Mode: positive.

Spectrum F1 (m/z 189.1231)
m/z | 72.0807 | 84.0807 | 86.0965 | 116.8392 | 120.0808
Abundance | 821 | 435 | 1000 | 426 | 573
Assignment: C8H17N2O3+; most likely C8H16N2O3 as [M+H]+. No structure assigned. Confidence 0.91. Eluted at 17.5 min. Energy setting: 50.
Annotated peaks: m/z 72.0807 C4H10N+; m/z 84.0807 C5H10N+; m/z 86.0965 C5H12N+
Candidates for C8H16N2O3 [M+H]+, with the chance of each: Gly-Ile, CCC(C)C(NC(=O)CN)C(=O)O (9%); Ala-Val, CC(N)C(=O)NC(C(=O)O)C(C)C (3%); not listed (88%)

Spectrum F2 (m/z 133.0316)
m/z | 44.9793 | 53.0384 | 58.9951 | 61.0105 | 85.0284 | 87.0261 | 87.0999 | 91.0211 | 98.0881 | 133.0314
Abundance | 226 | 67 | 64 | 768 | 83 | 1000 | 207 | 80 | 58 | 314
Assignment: The ion is C5H9O2S+. Confidence 1.00. Eluted at 17.5 min. Energy setting: 50.
Annotated peaks: m/z 44.9793 CHS+; m/z 53.0384 C4H5+; m/z 58.9951 C2H3S+; m/z 61.0105 C2H5S+; m/z 85.0284 C4H5O2+; m/z 87.0261 C4H7S+; m/z 91.0211 C3H7OS+; m/z 133.0314 C5H9O2S+ precursor

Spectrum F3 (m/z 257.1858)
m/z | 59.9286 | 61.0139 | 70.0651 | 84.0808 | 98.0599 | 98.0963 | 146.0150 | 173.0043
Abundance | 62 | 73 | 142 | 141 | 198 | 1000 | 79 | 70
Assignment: The ion is C13H25N2O3+. Confidence 0.97. Eluted at 17.5 min. Energy setting: 50.
Annotated peaks: m/z 70.0651 C4H8N+; m/z 84.0808 C5H10N+; m/z 98.0599 C5H8NO+; m/z 98.0963 C6H12N+

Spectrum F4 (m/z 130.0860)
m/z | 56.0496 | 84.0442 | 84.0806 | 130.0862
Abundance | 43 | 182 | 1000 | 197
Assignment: The ion is C6H12NO2+. Likely class: Carboxylic acids and derivatives. Possibly formed in the source. Confidence 1.00. Eluted at 17.5 min. Energy setting: 50.
Annotated peaks: m/z 56.0496 C3H6N+; m/z 84.0442 C4H6NO+; m/z 84.0806 C5H10N+; m/z 130.0862 C6H12NO2+ precursor

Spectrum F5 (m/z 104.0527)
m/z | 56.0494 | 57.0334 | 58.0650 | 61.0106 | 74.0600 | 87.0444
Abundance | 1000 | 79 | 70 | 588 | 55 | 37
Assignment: The ion is C4H10NS+. Possibly formed in the source. Confidence 1.00. Eluted at 17.4 min. Energy setting: 50.
Annotated peaks: m/z 56.0494 C3H6N+; m/z 58.0650 C3H8N+; m/z 61.0106 C2H5S+

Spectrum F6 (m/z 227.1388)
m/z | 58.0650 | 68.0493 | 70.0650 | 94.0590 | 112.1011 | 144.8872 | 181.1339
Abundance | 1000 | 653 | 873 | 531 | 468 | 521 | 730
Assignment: The ion is C11H19N2O3+. Confidence 0.94. Eluted at 17.5 min. Energy setting: 50.
Annotated peaks: m/z 58.0650 C3H8N+; m/z 68.0493 C4H6N+; m/z 70.0650 C4H8N+; m/z 181.1339 C10H17N2O+

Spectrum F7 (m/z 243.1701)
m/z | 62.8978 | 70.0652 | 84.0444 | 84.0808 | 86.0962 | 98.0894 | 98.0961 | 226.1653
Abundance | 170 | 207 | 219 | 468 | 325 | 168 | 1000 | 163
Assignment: The ion is C12H23N2O3+. Confidence 0.96. Eluted at 17.5 min. Energy setting: 50.
Annotated peaks: m/z 70.0652 C4H8N+; m/z 84.0444 C4H6NO+; m/z 84.0808 C5H10N+; m/z 86.0962 C5H12N+; m/z 98.0961 C6H12N+

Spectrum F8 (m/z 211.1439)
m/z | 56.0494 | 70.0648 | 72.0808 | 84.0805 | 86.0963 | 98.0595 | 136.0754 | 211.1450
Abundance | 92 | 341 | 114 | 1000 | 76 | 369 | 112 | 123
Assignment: C11H19N2O2+; most likely C11H18N2O2 as [M+H]+. No structure assigned. Confidence 0.96. Eluted at 17.5 min. Energy setting: 50.
Annotated peaks: m/z 56.0494 C3H6N+; m/z 70.0648 C4H8N+; m/z 72.0808 C4H10N+; m/z 84.0805 C5H10N+; m/z 86.0963 C5H12N+; m/z 98.0595 C5H8NO+; m/z 136.0754 C8H10NO+; m/z 211.1450 C11H19N2O2+ precursor

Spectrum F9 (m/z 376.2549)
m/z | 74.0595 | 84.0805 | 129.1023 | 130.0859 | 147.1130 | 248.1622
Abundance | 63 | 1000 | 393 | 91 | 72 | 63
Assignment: C16H34N5O5+; most likely C16H33N5O5 as [M+H]+. No structure assigned. Confidence 0.99. Eluted at 17.5 min. Energy setting: 50.
Annotated peaks: m/z 74.0595 C3H8NO+; m/z 84.0805 C5H10N+; m/z 129.1023 C6H13N2O+; m/z 130.0859 C6H12NO2+; m/z 147.1130 C6H15N2O2+
Candidates for C16H33N5O5 [M+H]+, with the chance of each: lysylthreonyllysine, CC(O)C(NC(=O)C(N)CCCCN)C(=O)NC(CCCCN)C(=O)O (21%); threonyllysyllysine, CC(O)C(N)C(=O)NC(CCCCN)C(=O)NC(CCCCN)C(=O)O (6%); not listed (73%)

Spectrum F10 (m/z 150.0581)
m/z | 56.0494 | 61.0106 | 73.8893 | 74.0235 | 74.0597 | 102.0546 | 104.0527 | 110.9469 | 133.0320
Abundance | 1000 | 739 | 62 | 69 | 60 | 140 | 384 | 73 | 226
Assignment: Neutral formula C5H11NO2S ([M+H]+); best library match Methionine, SMILES CSCCC(N)C(=O)O. Eluted at 17.5 min. Energy setting: 50.
Annotated peaks: m/z 56.0494 C3H6N+; m/z 61.0106 C2H5S+; m/z 102.0546 C4H8NO2+; m/z 104.0527 C4H10NS+; m/z 133.0320 C5H9O2S+

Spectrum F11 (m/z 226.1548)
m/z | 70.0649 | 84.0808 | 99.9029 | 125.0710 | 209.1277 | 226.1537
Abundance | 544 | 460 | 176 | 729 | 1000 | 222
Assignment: C11H20N3O2+; most likely C11H19N3O2 as [M+H]+. No structure assigned. Confidence 0.81. Eluted at 17.5 min. Energy setting: 50.
Annotated peaks: m/z 70.0649 C4H8N+; m/z 84.0808 C5H10N+; m/z 125.0710 C6H9N2O+; m/z 209.1277 C11H17N2O2+; m/z 226.1537 C11H20N3O2+ precursor
Candidates for C11H19N3O2 [M+H]+, with the chance of each: NCCCCC1NC(=O)C2CCCN2C1=O (30%); not listed (70%)

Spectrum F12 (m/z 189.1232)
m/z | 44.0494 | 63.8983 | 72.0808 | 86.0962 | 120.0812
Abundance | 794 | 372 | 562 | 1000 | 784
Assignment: The ion is C8H17N2O3+. Possibly formed in the source. Confidence 1.00. Eluted at 17.5 min. Energy setting: 50.
Annotated peaks: m/z 44.0494 C2H6N+; m/z 72.0808 C4H10N+; m/z 86.0962 C5H12N+

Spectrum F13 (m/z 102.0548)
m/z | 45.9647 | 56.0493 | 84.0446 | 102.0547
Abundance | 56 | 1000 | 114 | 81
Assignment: The ion is C4H8NO2+. Possibly formed in the source. Confidence 1.00. Eluted at 17.5 min. Energy setting: 50.
Annotated peaks: m/z 56.0493 C3H6N+; m/z 84.0446 C4H6NO+; m/z 102.0547 C4H8NO2+ precursor

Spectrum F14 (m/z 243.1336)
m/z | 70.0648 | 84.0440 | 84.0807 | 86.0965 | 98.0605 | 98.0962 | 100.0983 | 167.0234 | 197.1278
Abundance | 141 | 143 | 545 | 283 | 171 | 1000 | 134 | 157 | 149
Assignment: The ion is C11H19N2O4+. Confidence 0.99. Eluted at 17.5 min. Energy setting: 50.
Annotated peaks: m/z 70.0648 C4H8N+; m/z 84.0440 C4H6NO+; m/z 84.0807 C5H10N+; m/z 86.0965 C5H12N+; m/z 98.0605 C5H8NO+; m/z 98.0962 C6H12N+; m/z 197.1278 C10H17N2O2+

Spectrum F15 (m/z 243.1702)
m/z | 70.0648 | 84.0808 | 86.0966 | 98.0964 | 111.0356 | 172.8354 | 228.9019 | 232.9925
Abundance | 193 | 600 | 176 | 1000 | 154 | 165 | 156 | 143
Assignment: The ion is C12H23N2O3+. Confidence 1.00. Eluted at 17.4 min. Energy setting: 50.
Annotated peaks: m/z 70.0648 C4H8N+; m/z 84.0808 C5H10N+; m/z 86.0966 C5H12N+; m/z 98.0964 C6H12N+

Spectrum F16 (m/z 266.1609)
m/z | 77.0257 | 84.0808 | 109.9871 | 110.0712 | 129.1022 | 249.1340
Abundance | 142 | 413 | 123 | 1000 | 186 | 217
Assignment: The ion is C12H20N5O2+. Confidence 0.95. Eluted at 17.4 min. Energy setting: 50.
Annotated peaks: m/z 77.0257 C5H3N+•; m/z 84.0808 C5H10N+; m/z 110.0712 C5H8N3+; m/z 129.1022 C6H13N2O+; m/z 249.1340 C12H17N4O2+

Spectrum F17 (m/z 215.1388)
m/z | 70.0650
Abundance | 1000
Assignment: The ion is C10H19N2O3+. Confidence 0.98. Eluted at 17.5 min. Energy setting: 50.
Annotated peaks: m/z 70.0650 C4H8N+

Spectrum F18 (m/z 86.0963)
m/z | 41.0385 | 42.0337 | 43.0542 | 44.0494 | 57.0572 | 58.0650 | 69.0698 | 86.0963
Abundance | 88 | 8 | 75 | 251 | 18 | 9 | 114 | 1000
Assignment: The ion is C5H12N+. Confidence 1.00. Eluted at 17.4 min. Energy setting: 50.
Annotated peaks: m/z 41.0385 C3H5+; m/z 43.0542 C3H7+; m/z 44.0494 C2H6N+; m/z 69.0698 C5H9+; m/z 86.0963 C5H12N+ precursor

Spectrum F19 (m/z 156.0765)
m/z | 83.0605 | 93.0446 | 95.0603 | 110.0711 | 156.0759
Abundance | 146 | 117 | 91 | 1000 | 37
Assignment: The ion is C6H10N3O2+. Possibly formed in the source. Confidence 1.00. Eluted at 17.5 min. Energy setting: 50.
Annotated peaks: m/z 83.0605 C4H7N2+; m/z 93.0446 C5H5N2+; m/z 95.0603 C5H7N2+; m/z 110.0711 C5H8N3+; m/z 156.0759 C6H10N3O2+ precursor

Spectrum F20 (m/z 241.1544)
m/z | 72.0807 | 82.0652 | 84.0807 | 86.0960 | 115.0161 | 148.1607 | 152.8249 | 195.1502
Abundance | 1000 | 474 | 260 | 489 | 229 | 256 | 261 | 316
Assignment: The ion is C12H21N2O3+. Likely class: Carboxylic acids and derivatives. Confidence 0.99. Eluted at 17.5 min. Energy setting: 50.
Annotated peaks: m/z 72.0807 C4H10N+; m/z 82.0652 C5H8N+; m/z 84.0807 C5H10N+; m/z 86.0960 C5H12N+

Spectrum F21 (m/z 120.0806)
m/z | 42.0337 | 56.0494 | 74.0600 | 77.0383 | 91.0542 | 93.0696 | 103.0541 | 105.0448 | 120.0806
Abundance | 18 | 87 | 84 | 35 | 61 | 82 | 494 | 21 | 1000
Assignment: The ion is C8H10N+. Possibly formed in the source. Confidence 1.00. Eluted at 17.5 min. Energy setting: 50.
Annotated peaks: m/z 56.0494 C3H6N+; m/z 77.0383 C6H5+; m/z 91.0542 C7H7+; m/z 93.0696 C7H9+; m/z 103.0541 C8H7+; m/z 120.0806 C8H10N+ precursor

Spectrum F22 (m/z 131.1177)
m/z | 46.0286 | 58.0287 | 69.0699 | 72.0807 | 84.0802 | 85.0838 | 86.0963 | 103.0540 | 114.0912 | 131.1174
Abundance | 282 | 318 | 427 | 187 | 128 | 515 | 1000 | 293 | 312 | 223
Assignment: C6H15N2O+; most likely C6H14N2O as [M+H]+. No structure assigned. Confidence 0.97. Eluted at 17.5 min. Energy setting: 50.
Annotated peaks: m/z 46.0286 CH4NO+; m/z 58.0287 C2H4NO+; m/z 69.0699 C5H9+; m/z 72.0807 C4H10N+; m/z 84.0802 C5H10N+; m/z 86.0963 C5H12N+; m/z 114.0912 C6H12NO+; m/z 131.1174 C6H15N2O+ precursor
Candidates for C6H14N2O [M+H]+, with the chance of each: N-(5-aminopentyl)formamide, NCCCCCNC=O (45%); not listed (55%)

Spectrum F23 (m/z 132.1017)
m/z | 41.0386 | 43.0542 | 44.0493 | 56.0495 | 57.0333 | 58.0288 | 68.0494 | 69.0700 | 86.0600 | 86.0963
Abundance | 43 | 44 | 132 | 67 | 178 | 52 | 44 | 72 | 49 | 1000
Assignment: C6H13NO2, [M+H]+: Leucine or an isomer (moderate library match). CC(C)CC(N)C(=O)O The isomer Norleucine (CCCCC(N)C(=O)O) fits about as well. Eluted at 17.5 min. Energy setting: 50.
Annotated peaks: m/z 41.0386 C3H5+; m/z 43.0542 C3H7+; m/z 44.0493 C2H6N+; m/z 69.0700 C5H9+; m/z 86.0963 C5H12N+

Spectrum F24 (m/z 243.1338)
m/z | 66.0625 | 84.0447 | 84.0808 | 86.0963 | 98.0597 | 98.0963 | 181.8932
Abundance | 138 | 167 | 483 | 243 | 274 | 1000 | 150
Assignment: The ion is C11H19N2O4+. Confidence 0.99. Eluted at 17.4 min. Energy setting: 50.
Annotated peaks: m/z 84.0447 C4H6NO+; m/z 84.0808 C5H10N+; m/z 86.0963 C5H12N+; m/z 98.0597 C5H8NO+; m/z 98.0963 C6H12N+

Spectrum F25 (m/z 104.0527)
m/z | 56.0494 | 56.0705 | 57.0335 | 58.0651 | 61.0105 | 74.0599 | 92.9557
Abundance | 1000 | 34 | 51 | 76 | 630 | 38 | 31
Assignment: C4H10NS+; most likely C4H9NS as [M+H]+. No structure assigned. Confidence 0.93. Eluted at 17.5 min. Energy setting: 50.
Annotated peaks: m/z 56.0494 C3H6N+; m/z 58.0651 C3H8N+; m/z 61.0105 C2H5S+
Candidates for C4H9NS [M+H]+, with the chance of each: CSCCC=N (in silico) (17%); 1-(methylsulfanylmethyl)aziridine, CSCN1CC1 (10%); N-(methylsulfanylmethyl)ethenamine, C=CNCSC (5%); not listed (68%)

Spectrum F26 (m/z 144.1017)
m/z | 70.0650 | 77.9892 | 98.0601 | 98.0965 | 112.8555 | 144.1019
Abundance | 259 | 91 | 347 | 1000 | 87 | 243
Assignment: The ion is C7H14NO2+. Confidence 1.00. Eluted at 17.5 min. Energy setting: 50.
Annotated peaks: m/z 70.0650 C4H8N+; m/z 98.0601 C5H8NO+; m/z 98.0965 C6H12N+; m/z 144.1019 C7H14NO2+ precursor

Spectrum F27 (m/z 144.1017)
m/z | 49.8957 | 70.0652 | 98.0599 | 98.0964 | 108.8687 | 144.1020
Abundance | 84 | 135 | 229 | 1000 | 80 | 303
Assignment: The ion is C7H14NO2+. Confidence 1.00. Eluted at 17.4 min. Energy setting: 50.
Annotated peaks: m/z 70.0652 C4H8N+; m/z 98.0599 C5H8NO+; m/z 98.0964 C6H12N+; m/z 144.1020 C7H14NO2+ precursor

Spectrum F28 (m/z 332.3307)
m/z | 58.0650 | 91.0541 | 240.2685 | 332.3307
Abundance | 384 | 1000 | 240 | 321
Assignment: [M]+ of C23H42N: Benzyl-dimethyl-tetradecylammonium, CCCCCCCCCCCCCC[N+](C)(C)Cc1ccccc1, or an isomer much like it. Confidence 0.96. Eluted at 17.5 min. Energy setting: 50.
Annotated peaks: m/z 58.0650 C3H8N+; m/z 91.0541 C7H7+; m/z 240.2685 C16H34N+; m/z 332.3307 C23H42N+ precursor
Candidates for C23H42N [M]+, with the chance of each: Benzyl-dimethyl-tetradecylammonium, CCCCCCCCCCCCCC[N+](C)(C)Cc1ccccc1 (96%); not listed (4%)

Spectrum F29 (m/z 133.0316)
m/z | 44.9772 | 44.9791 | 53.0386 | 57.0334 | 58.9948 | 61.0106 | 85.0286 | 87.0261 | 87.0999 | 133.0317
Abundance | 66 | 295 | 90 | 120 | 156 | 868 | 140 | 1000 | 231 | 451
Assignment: The ion is C5H9O2S+. Confidence 1.00. Eluted at 17.5 min. Energy setting: 50.
Annotated peaks: m/z 44.9791 CHS+; m/z 53.0386 C4H5+; m/z 57.0334 C3H5O+; m/z 58.9948 C2H3S+; m/z 61.0106 C2H5S+; m/z 85.0286 C4H5O2+; m/z 87.0261 C4H7S+; m/z 133.0317 C5H9O2S+ precursor

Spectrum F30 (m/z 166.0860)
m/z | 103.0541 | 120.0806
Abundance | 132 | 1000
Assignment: Putatively Phenylalanine (C9H11NO2, [M+H]+): NC(Cc1ccccc1)C(=O)O. Eluted at 17.5 min. Energy setting: 50.
Annotated peaks: m/z 103.0541 C8H7+; m/z 120.0806 C8H10N+

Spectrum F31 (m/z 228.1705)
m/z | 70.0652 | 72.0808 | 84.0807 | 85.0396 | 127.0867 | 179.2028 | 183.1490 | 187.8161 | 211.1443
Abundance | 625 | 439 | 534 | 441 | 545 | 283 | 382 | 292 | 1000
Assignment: The ion is C11H22N3O2+. Confidence 0.97. Eluted at 17.4 min. Energy setting: 50.
Annotated peaks: m/z 70.0652 C4H8N+; m/z 72.0808 C4H10N+; m/z 84.0807 C5H10N+; m/z 85.0396 C3H5N2O+; m/z 127.0867 C6H11N2O+; m/z 183.1490 C10H19N2O+; m/z 211.1443 C11H19N2O2+

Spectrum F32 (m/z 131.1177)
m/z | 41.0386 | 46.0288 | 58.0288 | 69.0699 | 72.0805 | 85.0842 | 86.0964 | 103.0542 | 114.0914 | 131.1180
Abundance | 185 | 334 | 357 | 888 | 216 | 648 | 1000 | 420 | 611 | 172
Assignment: C6H15N2O+; most likely C6H14N2O as [M+H]+. No structure assigned. Likely class: Carboxylic acids and derivatives. Confidence 0.97. Eluted at 17.5 min. Energy setting: 50.
Annotated peaks: m/z 41.0386 C3H5+; m/z 46.0288 CH4NO+; m/z 58.0288 C2H4NO+; m/z 69.0699 C5H9+; m/z 72.0805 C4H10N+; m/z 86.0964 C5H12N+; m/z 114.0914 C6H12NO+; m/z 131.1180 C6H15N2O+ precursor
Candidates for C6H14N2O [M+H]+, with the chance of each: N-(5-aminopentyl)formamide, NCCCCCNC=O (45%); not listed (55%)

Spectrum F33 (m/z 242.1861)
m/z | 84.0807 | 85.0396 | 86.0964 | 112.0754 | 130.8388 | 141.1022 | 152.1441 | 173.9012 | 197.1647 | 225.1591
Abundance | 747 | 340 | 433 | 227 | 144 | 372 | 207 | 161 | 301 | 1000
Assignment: C12H24N3O2+; most likely C12H23N3O2 as [M+H]+. No structure assigned. Confidence 0.73. Eluted at 17.5 min. Energy setting: 50.
Annotated peaks: m/z 84.0807 C5H10N+; m/z 85.0396 C3H5N2O+; m/z 86.0964 C5H12N+; m/z 112.0754 C6H10NO+; m/z 141.1022 C7H13N2O+; m/z 152.1441 C10H18N+; m/z 197.1647 C11H21N2O+; m/z 225.1591 C12H21N2O2+
Candidates for C12H23N3O2 [M+H]+, with the chance of each: 3-(4-aminobutyl)-6-(2-methylpropyl)piperazine-2,5-dione, CC(C)CC1NC(=O)C(CCCCN)NC1=O (34%); 3-(4-aminobutyl)-6-[(2S)-butan-2-yl]piperazine-2,5-dione, CCC(C)C1NC(=O)C(CCCCN)NC1=O (in silico) (12%); not listed (54%)

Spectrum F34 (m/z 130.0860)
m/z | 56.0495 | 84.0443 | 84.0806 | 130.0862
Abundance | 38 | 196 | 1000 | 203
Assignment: C6H12NO2+; most likely C6H11NO2 as [M+H]+. No structure assigned. Confidence 0.99. Eluted at 17.5 min. Energy setting: 50.
Annotated peaks: m/z 84.0443 C4H6NO+; m/z 84.0806 C5H10N+; m/z 130.0862 C6H12NO2+ precursor
Candidates for C6H11NO2 [M+H]+, with the chance of each: Pipecolic acid, O=C(O)C1CCCCN1 (35%); not listed (65%)

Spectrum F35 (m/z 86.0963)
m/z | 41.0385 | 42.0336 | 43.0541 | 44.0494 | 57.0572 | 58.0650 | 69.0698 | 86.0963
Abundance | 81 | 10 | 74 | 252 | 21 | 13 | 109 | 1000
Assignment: The ion is C5H12N+. Confidence 1.00. Eluted at 17.5 min. Energy setting: 50.
Annotated peaks: m/z 41.0385 C3H5+; m/z 42.0336 C2H4N+; m/z 43.0541 C3H7+; m/z 44.0494 C2H6N+; m/z 58.0650 C3H8N+; m/z 69.0698 C5H9+; m/z 86.0963 C5H12N+ precursor

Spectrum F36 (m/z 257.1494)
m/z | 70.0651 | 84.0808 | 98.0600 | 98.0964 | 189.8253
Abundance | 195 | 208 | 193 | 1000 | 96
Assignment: C12H21N2O4+; most likely C12H20N2O4 as [M+H]+. No structure assigned. Confidence 0.75. Eluted at 17.4 min. Energy setting: 50.
Annotated peaks: m/z 70.0651 C4H8N+; m/z 84.0808 C5H10N+; m/z 98.0600 C5H8NO+; m/z 98.0964 C6H12N+
Candidates for C12H20N2O4 [M+H]+, with the chance of each: CCC(C)C(NC(=O)CN1CCCC1=O)C(=O)O (10%); CC(C)CC(NC(=O)C1CCCN1C=O)C(=O)O (in silico) (6%); CCC(C)C(NC(=O)C1CCCN1C=O)C(=O)O (in silico) (5%); CC(C)CC(NC(=O)CN1CCCC1=O)C(=O)O (3%); not listed (76%)

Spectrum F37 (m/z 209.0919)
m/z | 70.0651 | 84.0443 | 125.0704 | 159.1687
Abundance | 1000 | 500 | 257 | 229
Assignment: The ion is C10H13N2O3+. Confidence 0.97. Eluted at 17.5 min. Energy setting: 50.
Annotated peaks: m/z 70.0651 C4H8N+; m/z 84.0443 C4H6NO+; m/z 125.0704 C6H9N2O+
Candidates for C10H14N2O4 [M+H-H2O]+, with the chance of each: PyroGlu-Pro, O=C1CCC(C(=O)N2CCCC2C(=O)O)N1 (10%); not listed (90%)

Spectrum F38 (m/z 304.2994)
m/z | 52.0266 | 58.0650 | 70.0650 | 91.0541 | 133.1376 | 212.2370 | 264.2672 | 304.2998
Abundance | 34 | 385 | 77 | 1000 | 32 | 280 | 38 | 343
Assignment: [M]+ of C21H38N: Benzododecinium, CCCCCCCCCCCC[N+](C)(C)Cc1ccccc1, or an isomer much like it. Confidence 0.97. Eluted at 17.5 min. Energy setting: 50.
Annotated peaks: m/z 58.0650 C3H8N+; m/z 70.0650 C4H8N+; m/z 91.0541 C7H7+; m/z 212.2370 C14H30N+; m/z 304.2998 C21H38N+ precursor
Candidates for C21H38N [M]+, with the chance of each: Benzododecinium, CCCCCCCCCCCC[N+](C)(C)Cc1ccccc1 (97%); not listed (3%)

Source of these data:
Organism or sample type: Escherichia coli
Acquired on: Thermo Orbitrap Exploris 240
Run details: strain: clinical isolate; material: culture supernatant; treatment: untreated growth control; time: 2 h; timepoint: 2h; sample source: E coli bacteria medium supernatant
Title: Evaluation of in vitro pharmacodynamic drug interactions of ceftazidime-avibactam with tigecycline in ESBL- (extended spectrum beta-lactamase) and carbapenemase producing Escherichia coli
